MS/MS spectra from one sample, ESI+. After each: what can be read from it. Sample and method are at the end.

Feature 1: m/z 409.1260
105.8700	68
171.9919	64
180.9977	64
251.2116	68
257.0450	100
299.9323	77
No confident match or formula. Energy setting: 27.5.

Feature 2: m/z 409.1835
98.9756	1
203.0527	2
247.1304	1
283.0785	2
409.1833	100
Ion C19H30NaO8+, likely [M+Na]+ of C19H30O8; structure open. Energy setting: 27.5.
Candidates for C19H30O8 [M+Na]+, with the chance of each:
Citroside A, CC(=O)C=C=C1C(C)(C)CC(O)CC1(C)OC1OC(CO)C(O)C(O)C1O, p=10%
CC(=O)CCC1=C(C)C(=O)C(OC2OC(CO)C(O)C(O)C2O)CC1(C)C, p=8%
CC(=O)C=CC12OC(CC1(C)C)CC2(C)OC1OC(CO)C(O)C(O)C1O, p=7%
CC(=O)C=CC1C2(C)COC1(C)CC(OC1OC(CO)C(O)C(O)C1O)C2, p=6%
other, p=69%
Peak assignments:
203.0527 C6H12NaO6+
247.1304 C13H20NaO3+
283.0785 C11H16NaO7+
409.1833 C19H30NaO8+ (precursor)

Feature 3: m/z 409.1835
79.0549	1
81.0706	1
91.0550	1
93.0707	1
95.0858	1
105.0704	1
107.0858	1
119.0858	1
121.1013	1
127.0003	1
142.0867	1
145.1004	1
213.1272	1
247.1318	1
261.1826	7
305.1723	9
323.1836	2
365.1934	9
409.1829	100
Ion C19H30NaO8+, likely [M+Na]+ of C19H30O8; structure open. Energy setting: 27.5.
Peak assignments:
79.0549 C6H7+
81.0706 C6H9+
91.0550 C7H7+
93.0707 C7H9+
95.0858 C7H11+
105.0704 C8H9+
107.0858 C8H11+
119.0858 C9H11+
121.1013 C9H13+
127.0003 C3H4NaO4+
145.1004 C11H13+
213.1272 C15H17O+
261.1826 C15H26NaO2+
305.1723 C16H26NaO4+
323.1836 C16H28NaO5+ loss of C3H2O3
365.1934 C18H30NaO6+ loss of CO2
409.1829 C19H30NaO8+ (precursor)

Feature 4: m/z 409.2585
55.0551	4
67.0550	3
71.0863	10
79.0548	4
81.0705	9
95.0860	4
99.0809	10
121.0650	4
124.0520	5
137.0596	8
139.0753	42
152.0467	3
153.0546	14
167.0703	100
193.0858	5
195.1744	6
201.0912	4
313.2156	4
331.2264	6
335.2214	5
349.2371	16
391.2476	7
Ion formula C23H37O6+; adduct and structure open. Energy setting: 27.5.
Peak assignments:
71.0863 C5H11+
79.0548 C6H7+
81.0705 C6H9+
95.0860 C7H11+
99.0809 C6H11O+
137.0596 C8H9O2+
139.0753 C8H11O2+
153.0546 C8H9O3+
167.0703 C9H11O3+
193.0858 C11H13O3+
195.1744 C13H23O+
201.0912 C13H13O2+
331.2264 C21H31O3+ loss of C2H6O3
335.2214 C20H31O4+ loss of C3H6O2
349.2371 C21H33O4+ loss of C2H4O2
391.2476 C23H35O5+ loss of H2O

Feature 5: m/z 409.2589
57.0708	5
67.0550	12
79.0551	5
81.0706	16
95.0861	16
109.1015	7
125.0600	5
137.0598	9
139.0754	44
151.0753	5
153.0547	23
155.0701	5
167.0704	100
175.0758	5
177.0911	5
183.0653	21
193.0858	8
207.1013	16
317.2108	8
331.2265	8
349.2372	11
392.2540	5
Ion C23H37O6+, likely [M+H]+ of C23H36O6; structure open. Energy setting: 27.5.
Peak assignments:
57.0708 C4H9+
67.0550 C5H7+
79.0551 C6H7+
81.0706 C6H9+
95.0861 C7H11+
109.1015 C8H13+
125.0600 C7H9O2+
137.0598 C8H9O2+
139.0754 C8H11O2+
151.0753 C9H11O2+
153.0547 C8H9O3+
155.0701 C8H11O3+
167.0704 C9H11O3+
175.0758 C11H11O2+
177.0911 C11H13O2+
183.0653 C9H11O4+
193.0858 C11H13O3+
207.1013 C12H15O3+
317.2108 C20H29O3+ loss of C3H8O3
331.2265 C21H31O3+ loss of C2H6O3
349.2372 C21H33O4+ loss of C2H4O2

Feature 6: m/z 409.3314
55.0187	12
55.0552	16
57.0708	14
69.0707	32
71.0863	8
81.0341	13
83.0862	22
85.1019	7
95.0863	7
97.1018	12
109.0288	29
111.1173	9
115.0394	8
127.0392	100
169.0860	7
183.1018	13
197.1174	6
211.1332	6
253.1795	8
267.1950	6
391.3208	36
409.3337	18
Ion formula C25H45O4+; adduct and structure open. Energy setting: 27.5.
Peak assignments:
55.0187 C3H3O+
55.0552 C4H7+
57.0708 C4H9+
69.0707 C5H9+
71.0863 C5H11+
81.0341 C5H5O+
83.0862 C6H11+
85.1019 C6H13+
95.0863 C7H11+
97.1018 C7H13+
109.0288 C6H5O2+
111.1173 C8H15+
115.0394 C5H7O3+
127.0392 C6H7O3+
169.0860 C9H13O3+
183.1018 C10H15O3+
197.1174 C11H17O3+
211.1332 C12H19O3+
253.1795 C15H25O3+
267.1950 C16H27O3+
391.3208 C25H43O3+ loss of H2O
409.3337 C25H45O4+ (precursor)

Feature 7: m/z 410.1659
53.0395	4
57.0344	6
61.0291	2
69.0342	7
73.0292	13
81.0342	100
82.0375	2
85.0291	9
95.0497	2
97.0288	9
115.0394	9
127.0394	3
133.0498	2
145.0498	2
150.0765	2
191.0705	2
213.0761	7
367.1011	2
Ion C16H28NO11+, likely [M+NH4]+ of C16H24O11; structure open. Energy setting: 27.5.
Candidates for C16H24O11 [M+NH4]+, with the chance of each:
OCC1(O)COC(OCC2OC(OCc3ccco3)C(O)C(O)C2O)C1O (in silico), p=6%
OC1COC(OCC2OC(OCc3ccco3)C(O)C(O)C2O)C(O)C1O (in silico), p=3%
OC1COC(OCC2OC(OCc3ccoc3)C(O)C(O)C2O)C(O)C1O (in silico), p=3%
other, p=88%
Peak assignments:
53.0395 C4H5+
57.0344 C3H5O+
69.0342 C4H5O+
73.0292 C3H5O2+
81.0342 C5H5O+
85.0291 C4H5O2+
97.0288 C5H5O2+
115.0394 C5H7O3+
213.0761 C10H13O5+

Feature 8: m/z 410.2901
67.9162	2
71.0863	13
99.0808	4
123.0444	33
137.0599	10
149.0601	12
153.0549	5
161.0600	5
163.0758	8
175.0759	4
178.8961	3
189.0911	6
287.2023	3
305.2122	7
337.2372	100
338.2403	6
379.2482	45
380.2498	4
Ion formula C23H40NO5+; adduct and structure open. Energy setting: 27.5.
Peak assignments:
71.0863 C5H11+
99.0808 C6H11O+
123.0444 C7H7O2+
137.0599 C8H9O2+
149.0601 C9H9O2+
153.0549 C8H9O3+
161.0600 C10H9O2+
163.0758 C10H11O2+
175.0759 C11H11O2+
189.0911 C12H13O2+
305.2122 C19H29O3+
337.2372 C20H33O4+ loss of C3H7NO
379.2482 C22H35O5+ loss of CH5N

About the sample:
Organism listed for the study: Ardisia japonica
Mass spectrometer: Q Exactive
Title: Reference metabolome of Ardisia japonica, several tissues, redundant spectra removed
